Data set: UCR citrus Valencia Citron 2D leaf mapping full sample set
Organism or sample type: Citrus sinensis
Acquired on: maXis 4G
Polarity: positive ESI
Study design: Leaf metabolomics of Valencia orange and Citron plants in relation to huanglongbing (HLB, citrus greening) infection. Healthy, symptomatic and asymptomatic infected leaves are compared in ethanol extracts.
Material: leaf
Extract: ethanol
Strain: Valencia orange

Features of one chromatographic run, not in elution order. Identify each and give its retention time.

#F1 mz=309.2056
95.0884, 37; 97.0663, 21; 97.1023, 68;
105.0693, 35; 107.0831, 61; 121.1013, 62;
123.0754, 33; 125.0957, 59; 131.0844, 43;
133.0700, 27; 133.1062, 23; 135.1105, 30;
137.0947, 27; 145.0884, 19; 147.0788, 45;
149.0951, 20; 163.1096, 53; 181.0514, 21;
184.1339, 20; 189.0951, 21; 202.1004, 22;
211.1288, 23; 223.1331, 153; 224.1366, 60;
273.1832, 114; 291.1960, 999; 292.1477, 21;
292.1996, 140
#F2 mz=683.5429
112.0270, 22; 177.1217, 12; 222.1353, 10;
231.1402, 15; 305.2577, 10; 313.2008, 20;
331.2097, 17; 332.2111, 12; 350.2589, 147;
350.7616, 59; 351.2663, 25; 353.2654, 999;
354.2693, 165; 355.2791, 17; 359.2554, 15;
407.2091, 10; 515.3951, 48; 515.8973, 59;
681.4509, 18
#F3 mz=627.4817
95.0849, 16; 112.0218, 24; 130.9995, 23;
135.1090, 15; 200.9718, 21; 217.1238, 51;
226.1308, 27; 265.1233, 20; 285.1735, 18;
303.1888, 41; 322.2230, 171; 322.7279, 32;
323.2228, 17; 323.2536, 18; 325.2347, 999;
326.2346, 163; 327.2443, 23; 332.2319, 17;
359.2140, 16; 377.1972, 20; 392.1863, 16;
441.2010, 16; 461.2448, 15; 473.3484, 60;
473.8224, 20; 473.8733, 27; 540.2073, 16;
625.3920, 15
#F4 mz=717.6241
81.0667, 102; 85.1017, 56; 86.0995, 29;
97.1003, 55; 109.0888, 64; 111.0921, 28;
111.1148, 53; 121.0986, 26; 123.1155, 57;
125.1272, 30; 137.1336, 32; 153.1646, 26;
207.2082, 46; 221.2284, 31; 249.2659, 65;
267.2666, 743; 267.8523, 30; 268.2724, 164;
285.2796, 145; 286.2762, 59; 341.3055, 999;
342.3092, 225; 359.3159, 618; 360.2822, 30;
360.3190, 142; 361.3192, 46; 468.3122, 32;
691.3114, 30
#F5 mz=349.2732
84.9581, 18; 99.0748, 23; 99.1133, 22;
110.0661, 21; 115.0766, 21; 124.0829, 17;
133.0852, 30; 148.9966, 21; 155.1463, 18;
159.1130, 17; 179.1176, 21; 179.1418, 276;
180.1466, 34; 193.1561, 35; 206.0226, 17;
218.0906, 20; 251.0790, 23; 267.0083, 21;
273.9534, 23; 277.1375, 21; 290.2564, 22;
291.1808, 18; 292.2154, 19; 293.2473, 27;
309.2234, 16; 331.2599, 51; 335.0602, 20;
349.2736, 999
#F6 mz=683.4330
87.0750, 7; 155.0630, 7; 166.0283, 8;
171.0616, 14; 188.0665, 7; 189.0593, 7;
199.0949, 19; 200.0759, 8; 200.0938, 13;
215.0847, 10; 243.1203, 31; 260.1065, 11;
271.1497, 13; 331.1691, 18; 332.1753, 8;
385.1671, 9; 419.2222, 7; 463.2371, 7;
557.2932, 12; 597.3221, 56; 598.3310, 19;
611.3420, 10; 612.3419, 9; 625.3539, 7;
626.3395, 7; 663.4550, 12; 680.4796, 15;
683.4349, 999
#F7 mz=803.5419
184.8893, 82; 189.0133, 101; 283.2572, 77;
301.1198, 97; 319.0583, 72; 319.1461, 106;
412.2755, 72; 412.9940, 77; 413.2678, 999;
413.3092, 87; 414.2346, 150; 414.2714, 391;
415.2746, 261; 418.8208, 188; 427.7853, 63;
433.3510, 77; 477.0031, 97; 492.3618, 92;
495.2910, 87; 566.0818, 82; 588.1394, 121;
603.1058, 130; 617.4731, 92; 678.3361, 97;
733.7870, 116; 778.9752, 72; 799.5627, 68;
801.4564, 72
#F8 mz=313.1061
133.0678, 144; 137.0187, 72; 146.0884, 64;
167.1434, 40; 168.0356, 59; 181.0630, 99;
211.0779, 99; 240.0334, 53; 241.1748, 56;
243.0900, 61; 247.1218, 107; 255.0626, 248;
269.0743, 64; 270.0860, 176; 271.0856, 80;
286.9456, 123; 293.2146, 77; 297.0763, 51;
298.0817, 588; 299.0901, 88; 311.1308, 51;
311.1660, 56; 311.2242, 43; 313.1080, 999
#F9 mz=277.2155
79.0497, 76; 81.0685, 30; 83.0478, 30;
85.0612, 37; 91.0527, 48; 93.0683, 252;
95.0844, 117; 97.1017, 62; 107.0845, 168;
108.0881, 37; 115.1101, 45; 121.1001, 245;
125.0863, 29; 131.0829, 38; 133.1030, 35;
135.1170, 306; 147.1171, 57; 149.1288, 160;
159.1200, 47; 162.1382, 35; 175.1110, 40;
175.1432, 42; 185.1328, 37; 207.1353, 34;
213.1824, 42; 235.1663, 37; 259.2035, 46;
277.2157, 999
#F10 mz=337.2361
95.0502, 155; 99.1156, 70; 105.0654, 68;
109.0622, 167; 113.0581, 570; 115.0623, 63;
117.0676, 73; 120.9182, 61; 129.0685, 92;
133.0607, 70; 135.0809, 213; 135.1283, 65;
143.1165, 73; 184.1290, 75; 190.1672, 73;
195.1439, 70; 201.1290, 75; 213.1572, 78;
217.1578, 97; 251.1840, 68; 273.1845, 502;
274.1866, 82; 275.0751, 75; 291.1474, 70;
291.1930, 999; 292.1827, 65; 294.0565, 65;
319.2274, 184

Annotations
F1 (309.2056): Ion formula C18H29O4+; adduct and structure open. Eluted at 6.5 min.
F2 (683.5429): Ion formula C38H76NaO8+; adduct and structure open. Eluted at 9.3 min.
F3 (627.4817): Ion formula C34H68NaO8+; adduct and structure open. Likely class: Glycerolipids. Eluted at 8.2 min.
F4 (717.6241): Ion formula C42H85O8+; adduct and structure open. Likely class: Glycerolipids. This ion alone may not settle the call. Eluted at 10.4 min.
F5 (349.2732): Ion formula C22H37O3+; adduct and structure open. Eluted at 8.3 min.
F6 (683.4330): Ion C35H64NaO11+, likely [M+Na]+ of C35H64O11; structure open. This ion alone may not settle the call. Eluted at 8.1 min.
F7 (803.5419): Ion formula C48H76NaO8+; adduct and structure open. Likely class: Steroids and steroid derivatives. Eluted at 11.6 min.
F8 (313.1061): Ion C18H17O5+, likely [M+H]+ of C18H16O5; structure open. Eluted at 5.2 min.
Ranked candidates for C18H16O5 [M+H]+: 8-Demethyleucalyptin, COc1ccc(-c2cc(=O)c3c(O)c(C)c(OC)cc3o2)cc1 (0.08) | 2-(4-hydroxyphenyl)-3,7-dimethoxy-5-methylchromen-4-one, COc1cc(C)c2c(=O)c(OC)c(-c3ccc(O)cc3)oc2c1 (0.07) | other (0.85)
F9 (277.2155): Ion formula C18H29O2+; adduct and structure open. Eluted at 6.8 min.
F10 (337.2361): Ion formula C20H33O4+; adduct and structure open. Eluted at 7.2 min.
